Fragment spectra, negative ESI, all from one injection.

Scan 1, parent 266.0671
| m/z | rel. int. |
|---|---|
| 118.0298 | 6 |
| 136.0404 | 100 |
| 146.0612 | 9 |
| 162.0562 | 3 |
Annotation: C12H12NO6-; most likely C12H13NO6 as [M-H]-. No structure assigned. Class: Carboxylic acids and derivatives. CE 27.5.
Possible structures for C12H13NO6 [M-H]- (probability): COC(=O)C(CC(=O)O)NC(=O)c1ccccc1O (in silico) (0.17); other (0.83)
Assigned peaks: 146.0612 = C9H8NO-; 136.0404 = C7H6NO2-; 118.0298 = C7H4NO-

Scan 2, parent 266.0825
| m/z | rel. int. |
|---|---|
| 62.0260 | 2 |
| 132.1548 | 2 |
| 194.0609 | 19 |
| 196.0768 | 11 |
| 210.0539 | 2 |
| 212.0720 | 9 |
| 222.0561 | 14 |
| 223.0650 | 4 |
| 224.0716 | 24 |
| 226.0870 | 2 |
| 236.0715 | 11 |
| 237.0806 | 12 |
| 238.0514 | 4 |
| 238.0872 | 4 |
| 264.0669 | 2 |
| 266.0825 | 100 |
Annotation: C16H12NO3-; most likely C16H13NO3 as [M-H]-. No structure assigned. CE 27.5.
Assigned peaks: 266.0825 = C16H12NO3- precursor; 238.0872 = C15H12NO2- loss of CO; 238.0514 = C14H8NO3- loss of C2H4; 237.0806 = C15H11NO2-•; 236.0715 = C15H10NO2- loss of CH2O; 224.0716 = C14H10NO2- loss of C2H2O; 223.0650 = C14H9NO2-•; 222.0561 = C14H8NO2- loss of C2H4O; 212.0720 = C13H10NO2- loss of C3H2O; 196.0768 = C13H10NO- loss of C3H2O2; 194.0609 = C13H8NO- loss of C3H4O2

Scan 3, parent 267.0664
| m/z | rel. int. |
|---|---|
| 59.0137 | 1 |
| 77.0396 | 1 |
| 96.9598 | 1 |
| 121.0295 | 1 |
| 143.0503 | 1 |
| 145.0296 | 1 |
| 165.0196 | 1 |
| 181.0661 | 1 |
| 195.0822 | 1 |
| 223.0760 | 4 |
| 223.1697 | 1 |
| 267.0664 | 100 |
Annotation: C16H11O4-; most likely C16H12O4 as [M-H]-. No structure assigned. Class: Flavonoids. CE 27.5.
Possible structures for C16H12O4 [M-H]- (probability): CC1=C(O)C2C(=O)C=C(c3ccccc3)OC2=CC1=O (in silico) (0.19); Cryptochrysin, Cc1c(O)cc(O)c2c(=O)cc(-c3ccccc3)oc12 (0.08); other (0.73)
Assigned peaks: 267.0664 = C16H11O4- precursor; 223.0760 = C15H11O2- loss of CO2; 195.0822 = C14H11O- loss of C2O3; 181.0661 = C13H9O- loss of C3H2O3; 165.0196 = C8H5O4-; 145.0296 = C9H5O2-; 143.0503 = C10H7O-; 121.0295 = C7H5O2-; 77.0396 = C6H5-; 59.0137 = C2H3O2-

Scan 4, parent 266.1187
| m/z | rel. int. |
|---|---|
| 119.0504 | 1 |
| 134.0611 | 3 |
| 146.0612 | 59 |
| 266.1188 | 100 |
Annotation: C17H16NO2-; most likely C17H17NO2 as [M-H]-. No structure assigned. CE 27.5.
Possible structures for C17H17NO2 [M-H]- (probability): N-trans-cinnamoyltyramine, O=C(C=Cc1ccccc1)NCCc1ccc(O)cc1 (0.46); other (0.54)
Assigned peaks: 266.1188 = C17H16NO2- precursor; 146.0612 = C9H8NO-; 134.0611 = C8H8NO-

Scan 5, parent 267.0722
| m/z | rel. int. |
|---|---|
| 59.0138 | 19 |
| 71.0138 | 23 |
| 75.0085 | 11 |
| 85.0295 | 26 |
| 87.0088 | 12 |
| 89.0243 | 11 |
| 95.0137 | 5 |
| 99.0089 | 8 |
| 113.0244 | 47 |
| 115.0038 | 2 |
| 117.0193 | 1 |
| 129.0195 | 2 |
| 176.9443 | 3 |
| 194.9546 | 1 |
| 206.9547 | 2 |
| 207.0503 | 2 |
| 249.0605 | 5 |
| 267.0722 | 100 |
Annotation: C9H15O9-; most likely C9H16O9 as [M-H]-. No structure assigned. CE 27.5.
Possible structures for C9H16O9 [M-H]- (probability): O=C(O)C1OC(OCC(O)CO)C(O)C(O)C1O (in silico) (0.06); O=C(O)C1OC(C(O)C(O)CO)C(O)C(O)C1O (0.05); O=C(O)C1OC(OC(CO)CO)C(O)C(O)C1O (in silico) (0.04); other (0.85)
Assigned peaks: 267.0722 = C9H15O9- precursor; 207.0503 = C7H11O7- loss of C2H4O2; 129.0195 = C5H5O4-; 115.0038 = C4H3O4-; 113.0244 = C5H5O3-; 99.0089 = C4H3O3-; 95.0137 = C5H3O2-; 89.0243 = C3H5O3-; 87.0088 = C3H3O3-; 85.0295 = C4H5O2-; 75.0085 = C2H3O3-; 71.0138 = C3H3O2-; 59.0138 = C2H3O2-

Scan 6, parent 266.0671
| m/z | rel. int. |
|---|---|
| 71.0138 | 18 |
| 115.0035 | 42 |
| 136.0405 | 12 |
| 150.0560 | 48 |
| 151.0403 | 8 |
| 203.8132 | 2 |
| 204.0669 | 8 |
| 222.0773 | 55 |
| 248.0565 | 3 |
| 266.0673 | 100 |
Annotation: Composition C12H12NO6-; not identified further. CE 27.5.
Assigned peaks: 266.0673 = C12H12NO6- precursor; 248.0565 = C12H10NO5- loss of H2O; 222.0773 = C11H12NO4- loss of CO2; 204.0669 = C11H10NO3- loss of CH2O3; 151.0403 = C8H7O3-; 150.0560 = C8H8NO2-; 136.0405 = C7H6NO2-; 115.0035 = C4H3O4-; 71.0138 = C3H3O2-

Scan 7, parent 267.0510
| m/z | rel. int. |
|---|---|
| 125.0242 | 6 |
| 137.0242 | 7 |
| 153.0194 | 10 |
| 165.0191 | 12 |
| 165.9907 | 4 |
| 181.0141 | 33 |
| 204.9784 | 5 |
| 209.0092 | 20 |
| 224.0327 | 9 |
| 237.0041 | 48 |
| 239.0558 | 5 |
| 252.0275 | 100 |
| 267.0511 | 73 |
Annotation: C12H11O7-; most likely C12H12O7 as [M-H]-. No structure assigned. CE 27.5.
Assigned peaks: 267.0511 = C12H11O7- precursor; 252.0275 = C11H8O7-•; 239.0558 = C11H11O6- loss of CO; 209.0092 = C9H5O6- loss of C3H6O; 181.0141 = C8H5O5- loss of C4H6O2; 165.0191 = C8H5O4-; 153.0194 = C7H5O4-; 137.0242 = C7H5O3-; 125.0242 = C6H5O3-

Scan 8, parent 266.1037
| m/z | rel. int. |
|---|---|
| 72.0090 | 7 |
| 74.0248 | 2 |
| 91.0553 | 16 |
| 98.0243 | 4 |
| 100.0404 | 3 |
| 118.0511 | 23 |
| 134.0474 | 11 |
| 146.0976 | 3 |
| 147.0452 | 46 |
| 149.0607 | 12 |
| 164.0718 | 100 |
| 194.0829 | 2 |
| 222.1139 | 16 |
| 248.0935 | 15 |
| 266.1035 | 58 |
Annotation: Composition C13H16NO5-; not identified further. CE 27.5.
Assigned peaks: 266.1035 = C13H16NO5- precursor; 248.0935 = C13H14NO4- loss of H2O; 222.1139 = C12H16NO3- loss of CO2; 164.0718 = C9H10NO2-; 149.0607 = C9H9O2-; 147.0452 = C9H7O2-; 118.0511 = C4H8NO3-; 98.0243 = C4H4NO2-; 91.0553 = C7H7-; 72.0090 = C2H2NO2-

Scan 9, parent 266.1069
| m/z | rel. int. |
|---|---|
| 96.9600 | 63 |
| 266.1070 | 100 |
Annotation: C10H20NO5S-; most likely C10H21NO5S as [M-H]-. No structure assigned. CE 27.5.
Possible structures for C10H21NO5S [M-H]- (probability): [2-(octylamino)-2-oxoethyl] hydrogen sulfate, CCCCCCCCNC(=O)COS(=O)(=O)O (0.09); CCCCN(CCCC)C(=O)COS(=O)(=O)O (in silico) (0.07); other (0.84)
Assigned peaks: 266.1070 = C10H20NO5S- precursor; 96.9600 = HO4S-

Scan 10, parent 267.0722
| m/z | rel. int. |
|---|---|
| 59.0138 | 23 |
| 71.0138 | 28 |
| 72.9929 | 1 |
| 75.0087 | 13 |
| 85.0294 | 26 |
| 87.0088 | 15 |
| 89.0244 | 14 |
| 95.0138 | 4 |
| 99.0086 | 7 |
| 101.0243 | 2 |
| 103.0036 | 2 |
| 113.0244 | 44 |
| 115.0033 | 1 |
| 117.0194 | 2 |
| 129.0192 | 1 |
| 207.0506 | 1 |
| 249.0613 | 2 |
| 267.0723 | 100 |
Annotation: C9H15O9-; most likely C9H16O9 as [M-H]-. No structure assigned. CE 27.5.
Possible structures for C9H16O9 [M-H]- (probability): O=C(O)C1OC(OCC(O)CO)C(O)C(O)C1O (in silico) (0.06); O=C(O)C1OC(C(O)C(O)CO)C(O)C(O)C1O (0.05); O=C(O)C1OC(OC(CO)CO)C(O)C(O)C1O (in silico) (0.04); other (0.85)
Assigned peaks: 267.0723 = C9H15O9- precursor; 249.0613 = C9H13O8- loss of H2O; 117.0194 = C4H5O4-; 113.0244 = C5H5O3-; 103.0036 = C3H3O4-; 99.0086 = C4H3O3-; 95.0138 = C5H3O2-; 89.0244 = C3H5O3-; 87.0088 = C3H3O3-; 85.0294 = C4H5O2-; 75.0087 = C2H3O3-; 71.0138 = C3H3O2-; 59.0138 = C2H3O2-

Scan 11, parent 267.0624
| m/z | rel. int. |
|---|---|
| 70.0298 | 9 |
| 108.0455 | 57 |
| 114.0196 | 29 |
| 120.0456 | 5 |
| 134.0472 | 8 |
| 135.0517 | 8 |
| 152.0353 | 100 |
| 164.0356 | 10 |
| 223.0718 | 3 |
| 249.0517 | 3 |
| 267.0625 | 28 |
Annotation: Composition C11H11N2O6-; not identified further. CE 27.5.
Assigned peaks: 267.0625 = C11H11N2O6- precursor; 164.0356 = C8H6NO3-; 152.0353 = C7H6NO3-; 120.0456 = C7H6NO-; 114.0196 = C4H4NO3-; 108.0455 = C6H6NO-; 70.0298 = C3H4NO-

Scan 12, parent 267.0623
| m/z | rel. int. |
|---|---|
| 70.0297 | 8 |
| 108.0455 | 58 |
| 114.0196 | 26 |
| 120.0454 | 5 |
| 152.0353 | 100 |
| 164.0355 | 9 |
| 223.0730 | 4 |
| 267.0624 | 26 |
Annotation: Composition C11H11N2O6-; not identified further. CE 27.5.
Assigned peaks: 267.0624 = C11H11N2O6- precursor; 223.0730 = C10H11N2O4- loss of CO2; 164.0355 = C8H6NO3-; 152.0353 = C7H6NO3-; 120.0454 = C7H6NO-; 114.0196 = C4H4NO3-; 108.0455 = C6H6NO-; 70.0297 = C3H4NO-

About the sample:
Study organism: Coptis chinensis
Instrument: Q Exactive
Study: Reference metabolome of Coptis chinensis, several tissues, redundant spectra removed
